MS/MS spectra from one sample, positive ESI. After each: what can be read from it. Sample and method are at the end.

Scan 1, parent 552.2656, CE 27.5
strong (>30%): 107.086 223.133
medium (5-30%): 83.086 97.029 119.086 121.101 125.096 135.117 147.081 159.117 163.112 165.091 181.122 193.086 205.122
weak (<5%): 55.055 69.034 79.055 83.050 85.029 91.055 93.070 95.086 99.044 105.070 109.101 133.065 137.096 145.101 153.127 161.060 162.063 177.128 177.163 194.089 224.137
Ion C24H42NO13+, likely [M+NH4]+ of C24H38O13; structure open. (p = 0.99).
Fragment ions: 55.055 C4H7+; 69.034 C4H5O+; 83.086 C6H11+; 97.029 C5H5O2+; 105.070 C8H9+; 107.086 C8H11+; 119.086 C9H11+; 121.101 C9H13+; 125.096 C8H13O+; 135.117 C10H15+; 147.081 C10H11O+; 153.127 C10H17O+; 159.117 C12H15+; 161.060 C10H9O2+; 163.112 C11H15O+; 165.091 C10H13O2+; 181.122 C11H17O2+; 193.086 C11H13O3+; 205.122 C13H17O2+; 223.133 C13H19O3+

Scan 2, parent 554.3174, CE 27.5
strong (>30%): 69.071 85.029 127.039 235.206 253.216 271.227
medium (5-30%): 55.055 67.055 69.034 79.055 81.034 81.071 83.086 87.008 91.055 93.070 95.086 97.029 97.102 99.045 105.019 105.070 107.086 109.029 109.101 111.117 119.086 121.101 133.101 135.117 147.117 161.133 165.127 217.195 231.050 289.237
Ion C25H48NO12+, likely [M+NH4]+ of C25H44O12; structure open. (p = 0.99).
Fragment ions: 55.055 C4H7+; 67.055 C5H7+; 69.034 C4H5O+; 69.071 C5H9+; 79.055 C6H7+; 81.034 C5H5O+; 81.071 C6H9+; 83.086 C6H11+; 85.029 C4H5O2+; 87.008 C3H3O3+; 91.055 C7H7+; 93.070 C7H9+; 95.086 C7H11+; 97.029 C5H5O2+; 97.102 C7H13+; 99.045 C5H7O2+; 105.019 C3H5O4+; 105.070 C8H9+; 107.086 C8H11+; 109.029 C6H5O2+; 109.101 C8H13+; 111.117 C8H15+; 119.086 C9H11+; 121.101 C9H13+; 127.039 C6H7O3+; 133.101 C10H13+; 135.117 C10H15+; 147.117 C11H15+; 161.133 C12H17+; 165.127 C11H17O+; 217.195 C16H25+; 231.050 C9H11O7+; 235.206 C16H27O+; 253.216 C16H29O2+; 271.227 C16H31O3+; 289.237 C16H33O4+

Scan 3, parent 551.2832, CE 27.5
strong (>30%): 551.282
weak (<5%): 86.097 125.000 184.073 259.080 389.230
No confident match or formula.

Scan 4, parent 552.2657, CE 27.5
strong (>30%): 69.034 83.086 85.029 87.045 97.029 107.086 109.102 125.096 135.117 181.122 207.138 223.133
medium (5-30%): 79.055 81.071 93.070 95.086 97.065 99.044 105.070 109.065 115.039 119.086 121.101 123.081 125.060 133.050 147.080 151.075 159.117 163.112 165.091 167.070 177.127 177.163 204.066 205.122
Ion C24H42NO13+, likely [M+NH4]+ of C24H38O13; structure open. (p = 0.99).
Fragment ions: 69.034 C4H5O+; 79.055 C6H7+; 81.071 C6H9+; 83.086 C6H11+; 85.029 C4H5O2+; 87.045 C4H7O2+; 93.070 C7H9+; 95.086 C7H11+; 97.029 C5H5O2+; 97.065 C6H9O+; 99.044 C5H7O2+; 105.070 C8H9+; 107.086 C8H11+; 109.065 C7H9O+; 109.102 C8H13+; 115.039 C5H7O3+; 119.086 C9H11+; 121.101 C9H13+; 123.081 C8H11O+; 125.060 C7H9O2+; 125.096 C8H13O+; 133.050 C5H9O4+; 135.117 C10H15+; 147.080 C10H11O+; 151.075 C9H11O2+; 159.117 C12H15+; 163.112 C11H15O+; 165.091 C10H13O2+; 167.070 C9H11O3+; 177.127 C12H17O+; 177.163 C13H21+; 181.122 C11H17O2+; 204.066 C11H10NO3+; 205.122 C13H17O2+; 207.138 C13H19O2+; 223.133 C13H19O3+

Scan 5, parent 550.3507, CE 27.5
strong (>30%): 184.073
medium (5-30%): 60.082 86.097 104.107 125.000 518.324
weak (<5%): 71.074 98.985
Ion formula C27H53NO8P+; adduct and structure open. Class: Glycerophospholipids. (p = 1.00).
Fragment ions: 60.082 C3H10N+; 86.097 C5H12N+; 104.107 C5H14NO+; 125.000 C2H6O4P+; 184.073 C5H15NO4P+; 518.324 C26H49NO7P+ loss of CH4O

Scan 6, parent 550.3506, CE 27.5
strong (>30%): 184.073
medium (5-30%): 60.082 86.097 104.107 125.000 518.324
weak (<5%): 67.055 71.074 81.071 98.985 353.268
Ion formula C27H53NO8P+; adduct and structure open. (p = 1.00).
Fragment ions: 60.082 C3H10N+; 86.097 C5H12N+; 104.107 C5H14NO+; 125.000 C2H6O4P+; 184.073 C5H15NO4P+; 518.324 C26H49NO7P+ loss of CH4O

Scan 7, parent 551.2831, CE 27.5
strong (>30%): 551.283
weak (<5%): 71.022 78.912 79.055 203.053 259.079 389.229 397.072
Ion C27H44NaO10+, likely [M+Na]+ of C27H44O10; structure open. (p = 0.94).
Structure candidates for C27H44O10 [M+Na]+, most likely first: CCC=CCC1C(=O)C=CC1CCCCCCCC(=O)OCC(O)COC1OC(CO)C(O)C(O)C1O: 0.23; something else: 0.77
Fragment ions: 79.055 C6H7+; 203.053 C6H12NaO6+; 259.079 C9H16NaO7+; 389.229 C21H34NaO5+; 551.283 precursor

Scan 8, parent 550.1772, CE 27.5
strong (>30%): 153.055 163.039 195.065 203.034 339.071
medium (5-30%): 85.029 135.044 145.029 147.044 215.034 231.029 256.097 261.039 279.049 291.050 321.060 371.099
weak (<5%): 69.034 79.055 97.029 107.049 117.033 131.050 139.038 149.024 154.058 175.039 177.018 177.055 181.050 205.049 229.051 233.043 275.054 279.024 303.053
Ion formula C22H32NO15+; adduct and structure open. (p = 0.99).
Fragment ions: 69.034 C4H5O+; 85.029 C4H5O2+; 97.029 C5H5O2+; 135.044 C8H7O2+; 145.029 C9H5O2+; 147.044 C9H7O2+; 153.055 C8H9O3+; 163.039 C9H7O3+; 177.018 C9H5O4+; 195.065 C10H11O4+; 203.034 C11H7O4+; 205.049 C11H9O4+; 215.034 C12H7O4+; 231.029 C12H7O5+; 256.097 C15H14NO3+; 261.039 C13H9O6+; 291.050 C14H11O7+; 339.071 C15H15O9+; 371.099 C16H19O10+

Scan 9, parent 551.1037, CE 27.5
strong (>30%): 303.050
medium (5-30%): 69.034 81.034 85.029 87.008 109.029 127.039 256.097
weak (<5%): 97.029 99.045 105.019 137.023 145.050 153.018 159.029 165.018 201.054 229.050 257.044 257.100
Putatively Quercetin 3-O-malonylglucoside (C24H22O15, [M+H]+): O=C(O)CC(=O)OCC1OC(Oc2c(-c3ccc(O)c(O)c3)oc3cc(O)cc(O)c3c2=O)C(O)C(O)C1O Stereochemistry is not determined.
Fragment ions: 69.034 C4H5O+; 81.034 C5H5O+; 85.029 C4H5O2+; 87.008 C3H3O3+; 97.029 C5H5O2+; 99.045 C5H7O2+; 105.019 C3H5O4+; 109.029 C6H5O2+; 127.039 C6H7O3+; 137.023 C7H5O3+; 145.050 C6H9O4+; 153.018 C7H5O4+; 159.029 C6H7O5+; 165.018 C8H5O4+; 201.054 C12H9O3+; 229.050 C13H9O4+; 257.044 C14H9O5+; 303.050 C15H11O7+

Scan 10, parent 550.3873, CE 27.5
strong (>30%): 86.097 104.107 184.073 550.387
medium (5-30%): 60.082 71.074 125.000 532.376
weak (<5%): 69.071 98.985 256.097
LPC 20:1, C28H56NO7P, [M+H]+; lysophosphatidylcholine by its class-specific fragments.
Fragment ions: 60.082 C3H10N+; 86.097 C5H12N+; 104.107 C5H14NO+; 125.000 C2H6O4P+; 184.073 C5H15NO4P+; 532.376 C28H55NO6P+ loss of H2O; 550.387 precursor

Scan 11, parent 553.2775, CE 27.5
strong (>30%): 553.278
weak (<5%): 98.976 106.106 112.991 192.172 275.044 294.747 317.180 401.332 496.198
No confident match or formula.

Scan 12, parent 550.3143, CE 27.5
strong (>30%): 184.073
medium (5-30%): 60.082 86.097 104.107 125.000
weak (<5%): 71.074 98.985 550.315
Ion formula C26H49NO9P+; adduct and structure open. (p = 0.93).
Fragment ions: 60.082 C3H10N+; 86.097 C5H12N+; 104.107 C5H14NO+; 125.000 C2H6O4P+; 184.073 C5H15NO4P+; 550.315 precursor

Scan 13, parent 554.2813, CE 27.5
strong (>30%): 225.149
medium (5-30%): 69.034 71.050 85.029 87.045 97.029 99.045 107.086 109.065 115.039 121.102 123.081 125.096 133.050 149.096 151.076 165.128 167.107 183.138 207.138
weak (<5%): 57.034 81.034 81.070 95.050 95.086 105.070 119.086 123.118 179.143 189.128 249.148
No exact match. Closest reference: a known compound, CC(C=CC1(O)C(C)CC(=O)CC1(C)C)OC1OC(COC2OCC(O)C(O)C2O)C(O)C(O)C1O ([M+NH4]+ 538.2858), shifted by +15.9949 (+O). (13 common, 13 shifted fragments) Ion C24H44NO13+, neutral C24H40O13. The formula is firmer than the structure.
Fragment ions: 57.034 C3H5O+; 69.034 C4H5O+; 71.050 C4H7O+; 81.070 C6H9+; 85.029 C4H5O2+; 87.045 C4H7O2+; 95.050 C6H7O+; 95.086 C7H11+; 97.029 C5H5O2+; 99.045 C5H7O2+; 107.086 C8H11+; 109.065 C7H9O+; 115.039 C5H7O3+; 121.102 C9H13+; 123.081 C8H11O+; 125.096 C8H13O+; 133.050 C5H9O4+; 149.096 C10H13O+; 151.076 C9H11O2+; 165.128 C11H17O+; 167.107 C10H15O2+; 179.143 C12H19O+; 189.128 C13H17O+; 207.138 C13H19O2+; 225.149 C13H21O3+

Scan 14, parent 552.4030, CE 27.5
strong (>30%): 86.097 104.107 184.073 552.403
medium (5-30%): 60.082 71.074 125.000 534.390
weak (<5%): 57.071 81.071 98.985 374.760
[M+H]+ of LPC 20:0, C28H58NO7P (rule-based lipid annotation).
Fragment ions: 60.082 C3H10N+; 86.097 C5H12N+; 104.107 C5H14NO+; 125.000 C2H6O4P+; 184.073 C5H15NO4P+; 552.403 precursor

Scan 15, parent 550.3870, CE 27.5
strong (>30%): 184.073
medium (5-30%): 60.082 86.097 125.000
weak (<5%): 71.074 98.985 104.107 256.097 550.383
Fragments are those of a lysophosphatidylcholine. Mass fits LPC 20:1, C28H56NO7P, as [M+H]+.
Fragment ions: 60.082 C3H10N+; 86.097 C5H12N+; 125.000 C2H6O4P+; 184.073 C5H15NO4P+; 550.383 precursor

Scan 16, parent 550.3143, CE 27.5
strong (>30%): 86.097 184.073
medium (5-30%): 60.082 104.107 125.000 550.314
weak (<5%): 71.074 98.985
Ion formula C26H49NO9P+; adduct and structure open. (p = 0.93).
Fragment ions: 60.082 C3H10N+; 86.097 C5H12N+; 104.107 C5H14NO+; 125.000 C2H6O4P+; 184.073 C5H15NO4P+; 550.314 precursor

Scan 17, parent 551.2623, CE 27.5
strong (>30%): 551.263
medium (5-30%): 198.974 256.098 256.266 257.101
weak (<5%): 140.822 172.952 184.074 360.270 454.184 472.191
No annotation.

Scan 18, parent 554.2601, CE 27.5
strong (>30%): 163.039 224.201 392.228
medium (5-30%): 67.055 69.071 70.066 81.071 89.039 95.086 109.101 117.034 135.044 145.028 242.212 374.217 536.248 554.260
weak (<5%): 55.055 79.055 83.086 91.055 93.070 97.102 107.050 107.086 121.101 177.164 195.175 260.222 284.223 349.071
Tentative composition C27H40NO11+. (p = 0.88).
Fragment ions: 55.055 C4H7+; 67.055 C5H7+; 69.071 C5H9+; 81.071 C6H9+; 83.086 C6H11+; 89.039 C7H5+; 95.086 C7H11+; 109.101 C8H13+; 117.034 C8H5O+; 121.101 C9H13+; 135.044 C8H7O2+; 145.028 C9H5O2+; 163.039 C9H7O3+; 177.164 C13H21+; 224.201 C14H26NO+; 242.212 C14H28NO2+; 374.217 C18H32NO7+; 392.228 C18H34NO8+; 554.260 precursor

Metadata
Organism listed for the study: Sagittaria trifolia
MS platform: Q Exactive
Dataset: Reference metabolome of Sagittaria trifolia, several tissues, redundant spectra removed
